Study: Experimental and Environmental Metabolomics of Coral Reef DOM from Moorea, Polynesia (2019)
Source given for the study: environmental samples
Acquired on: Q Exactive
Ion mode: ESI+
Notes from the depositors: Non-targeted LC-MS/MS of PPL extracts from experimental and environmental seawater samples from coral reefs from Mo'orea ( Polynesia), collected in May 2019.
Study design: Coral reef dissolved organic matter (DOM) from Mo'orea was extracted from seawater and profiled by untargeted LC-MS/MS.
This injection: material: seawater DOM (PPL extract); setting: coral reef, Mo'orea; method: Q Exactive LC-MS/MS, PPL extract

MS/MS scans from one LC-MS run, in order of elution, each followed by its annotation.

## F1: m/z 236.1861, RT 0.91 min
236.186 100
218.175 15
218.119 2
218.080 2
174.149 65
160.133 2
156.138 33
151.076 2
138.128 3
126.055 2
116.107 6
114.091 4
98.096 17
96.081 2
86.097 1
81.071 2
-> Likely formula C11H25NO4 ([M+H]+, ion C11H26NO4+).
Possible structures for C11H25NO4 [M+H]+ (probability): CC(O)CN(CC(C)O)CC(C)OCCO, p=0.38; not listed, p=0.62
Fragment ions: 98.096 C6H12N+ (loss of C5H14O4); 114.091 C6H12NO+ (loss of C5H14O3); 116.107 C6H14NO+ (loss of C5H12O3); 138.128 C9H16N+ (loss of C2H10O4); 156.138 C9H18NO+ (loss of C2H8O3); 174.149 C9H20NO2+ (loss of C2H6O2); 218.175 C11H24NO3+ (loss of H2O); 236.186 precursor

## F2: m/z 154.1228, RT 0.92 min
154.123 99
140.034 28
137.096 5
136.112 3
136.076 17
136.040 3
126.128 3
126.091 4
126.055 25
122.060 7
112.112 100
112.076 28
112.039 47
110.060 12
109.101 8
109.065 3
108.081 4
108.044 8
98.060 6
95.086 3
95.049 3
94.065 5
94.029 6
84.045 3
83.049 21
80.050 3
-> Ion formula C9H16NO+; adduct and structure open.
Fragment ions: 83.049 C5H7O+ (loss of C4H9N); 94.065 C6H8N+ (loss of C3H8O); 98.060 C5H8NO+ (loss of C4H8); 108.081 C7H10N+ (loss of C2H6O); 109.101 C8H13+ (loss of CH3NO); 110.060 C6H8NO+ (loss of C3H8); 112.076 C6H10NO+ (loss of C3H6); 112.112 C7H14N+ (loss of C2H2O); 126.091 C7H12NO+ (loss of C2H4); 137.096 C9H13O+ (loss of NH3); 154.123 precursor

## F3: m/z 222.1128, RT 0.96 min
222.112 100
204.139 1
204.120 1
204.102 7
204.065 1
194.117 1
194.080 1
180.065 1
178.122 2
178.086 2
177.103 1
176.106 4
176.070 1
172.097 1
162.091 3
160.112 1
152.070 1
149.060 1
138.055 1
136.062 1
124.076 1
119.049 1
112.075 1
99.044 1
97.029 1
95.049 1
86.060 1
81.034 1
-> Ion formula C12H16NO3+; adduct and structure open.
Possible structures for C12H17NO4 [M+H-H2O]+ (probability): 3-(3,4-dihydroxyphenyl)-2-(propylamino)propanoic acid, CCCNC(Cc1ccc(O)c(O)c1)C(=O)O, p=0.20; not listed, p=0.80
Fragment ions: 81.034 C5H5O+ (loss of C7H11NO2); 86.060 C4H8NO+ (loss of C8H8O2); 95.049 C6H7O+ (loss of C6H9NO2); 97.029 C5H5O2+ (loss of C7H11NO); 99.044 C5H7O2+ (loss of C7H9NO); 112.075 C6H10NO+ (loss of C6H6O2); 119.049 C8H7O+ (loss of C4H9NO2); 124.076 C7H10NO+ (loss of C5H6O2); 138.055 C7H8NO2+ (loss of C5H8O); 149.060 C9H9O2+ (loss of C3H7NO); 152.070 C8H10NO2+ (loss of C4H6O); 160.112 C11H14N+ (loss of CH2O3); 162.091 C10H12NO+ (loss of C2H4O2); 172.097 C8H14NO3+ (loss of C4H2); 176.070 C10H10NO2+ (loss of C2H6O); 178.086 C10H12NO2+ (loss of C2H4O); 178.122 C11H16NO+ (loss of CO2); 180.065 C9H10NO3+ (loss of C3H6); 194.117 C11H16NO2+ (loss of CO); 204.102 C12H14NO2+ (loss of H2O); 222.112 precursor

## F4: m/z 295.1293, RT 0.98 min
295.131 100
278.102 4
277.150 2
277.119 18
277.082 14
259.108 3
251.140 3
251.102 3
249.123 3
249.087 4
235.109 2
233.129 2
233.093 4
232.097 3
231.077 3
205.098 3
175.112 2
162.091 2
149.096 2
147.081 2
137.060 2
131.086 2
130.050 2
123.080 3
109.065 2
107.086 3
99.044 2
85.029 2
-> Ion formula C14H19N2O5+; adduct and structure open.
Fragment ions: 85.029 C4H5O2+; 99.044 C5H7O2+ (loss of C9H12N2O3); 107.086 C8H11+ (loss of C6H8N2O5); 109.065 C7H9O+ (loss of C7H10N2O4); 123.080 C8H11O+ (loss of C6H8N2O4); 130.050 C5H8NO3+ (loss of C9H11NO2); 131.086 C10H11+ (loss of C4H8N2O5); 137.060 C8H9O2+ (loss of C6H10N2O3); 147.081 C10H11O+ (loss of C4H8N2O4); 149.096 C10H13O+ (loss of C4H6N2O4); 162.091 C10H12NO+ (loss of C4H7NO4); 175.112 C12H15O+ (loss of C2H4N2O4); 231.077 C12H11N2O3+ (loss of C2H8O2); 232.097 C13H14NO3+ (loss of CH5NO2); 233.093 C12H13N2O3+ (loss of C2H6O2); 233.129 C13H17N2O2+ (loss of CH2O3); 249.087 C12H13N2O4+ (loss of C2H6O); 249.123 C13H17N2O3+ (loss of CH2O2); 251.102 C12H15N2O4+ (loss of C2H4O); 259.108 C14H15N2O3+ (loss of 2 H2O); 277.119 C14H17N2O4+ (loss of H2O); 278.102 C14H16NO5+ (loss of NH3); 295.131 precursor

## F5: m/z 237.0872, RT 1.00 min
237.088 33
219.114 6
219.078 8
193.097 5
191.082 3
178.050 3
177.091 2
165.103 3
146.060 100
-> Ion formula C11H13N2O4+; adduct and structure open.
Fragment ions: 146.060 C9H8NO+ (loss of C2H5NO3); 193.097 C10H13N2O2+ (loss of CO2); 237.088 precursor

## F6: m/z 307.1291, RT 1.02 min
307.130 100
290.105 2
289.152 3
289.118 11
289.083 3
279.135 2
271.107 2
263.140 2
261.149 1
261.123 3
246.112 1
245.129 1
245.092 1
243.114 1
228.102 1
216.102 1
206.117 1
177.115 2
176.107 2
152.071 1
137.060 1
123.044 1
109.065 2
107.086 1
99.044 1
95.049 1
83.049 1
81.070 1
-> Tentative composition C15H19N2O5+.
Fragment ions: 81.070 C6H9+; 83.049 C5H7O+; 95.049 C6H7O+; 99.044 C5H7O2+; 107.086 C8H11+; 109.065 C7H9O+ (loss of C8H10N2O4); 123.044 C7H7O2+ (loss of C8H12N2O3); 137.060 C8H9O2+ (loss of C7H10N2O3); 152.071 C8H10NO2+ (loss of C7H9NO3); 176.107 C11H14NO+ (loss of C4H5NO4); 177.115 C11H15NO+•; 206.117 C12H16NO2+ (loss of C3H3NO3); 216.102 C13H14NO2+ (loss of C2H5NO3); 228.102 C14H14NO2+ (loss of CH5NO3); 245.092 C13H13N2O3+ (loss of C2H6O2); 245.129 C14H17N2O2+ (loss of CH2O3); 246.112 C14H16NO3+ (loss of CH3NO2); 261.123 C14H17N2O3+ (loss of CH2O2); 263.140 C14H19N2O3+ (loss of CO2); 279.135 C14H19N2O4+ (loss of CO); 289.118 C15H17N2O4+ (loss of H2O); 307.130 precursor

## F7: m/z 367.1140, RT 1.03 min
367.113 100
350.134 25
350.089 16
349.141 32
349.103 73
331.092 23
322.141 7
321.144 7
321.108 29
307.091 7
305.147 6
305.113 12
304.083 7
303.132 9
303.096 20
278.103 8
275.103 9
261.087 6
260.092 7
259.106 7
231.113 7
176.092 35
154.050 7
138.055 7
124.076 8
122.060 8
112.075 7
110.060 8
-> Ion formula C16H19N2O8+; adduct and structure open.
Fragment ions: 110.060 C6H8NO+; 112.075 C6H10NO+; 122.060 C7H8NO+; 124.076 C7H10NO+; 138.055 C7H8NO2+; 154.050 C7H8NO3+; 176.092 C7H14NO4+ (loss of C9H5NO4); 231.113 C13H15N2O2+ (loss of C3H4O6); 260.092 C14H14NO4+ (loss of C2H5NO4); 261.087 C13H13N2O4+ (loss of C3H6O4); 275.103 C14H15N2O4+ (loss of C2H4O4); 278.103 C14H16NO5+ (loss of C2H3NO3); 303.096 C12H17NO8+•; 304.083 C15H14NO6+ (loss of CH5NO2); 305.113 C15H17N2O5+ (loss of CH2O3); 321.108 C15H17N2O6+ (loss of CH2O2); 331.092 C16H15N2O6+ (loss of 2 H2O); 349.103 C16H17N2O7+ (loss of H2O); 367.113 precursor

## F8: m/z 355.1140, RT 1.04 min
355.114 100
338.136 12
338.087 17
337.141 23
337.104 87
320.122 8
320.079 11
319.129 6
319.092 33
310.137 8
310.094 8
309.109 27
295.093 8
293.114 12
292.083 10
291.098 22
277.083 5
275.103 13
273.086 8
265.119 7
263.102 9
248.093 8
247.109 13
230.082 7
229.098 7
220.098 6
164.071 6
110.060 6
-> Likely formula C15H18N2O8 ([M+H]+, ion C15H19N2O8+).
Fragment ions: 110.060 C6H8NO+; 164.071 C9H10NO2+ (loss of C6H9NO6); 220.098 C12H14NO3+ (loss of C3H5NO5); 229.098 C13H13N2O2+ (loss of C2H6O6); 247.109 C13H15N2O3+ (loss of C2H4O5); 248.093 C13H14NO4+ (loss of C2H5NO4); 265.119 C13H17N2O4+ (loss of C2H2O4); 275.103 C14H15N2O4+ (loss of CH4O4); 277.083 C13H13N2O5+ (loss of C2H6O3); 291.098 C14H15N2O5+ (loss of CH2O2 + H2O); 293.114 C14H17N2O5+ (loss of CH2O3); 295.093 C13H15N2O6+ (loss of C2H4O2); 309.109 C14H17N2O6+ (loss of CH2O2); 319.092 C15H15N2O6+ (loss of 2 H2O); 337.104 C15H17N2O7+ (loss of H2O); 338.087 C15H16NO8+ (loss of NH3); 355.114 precursor
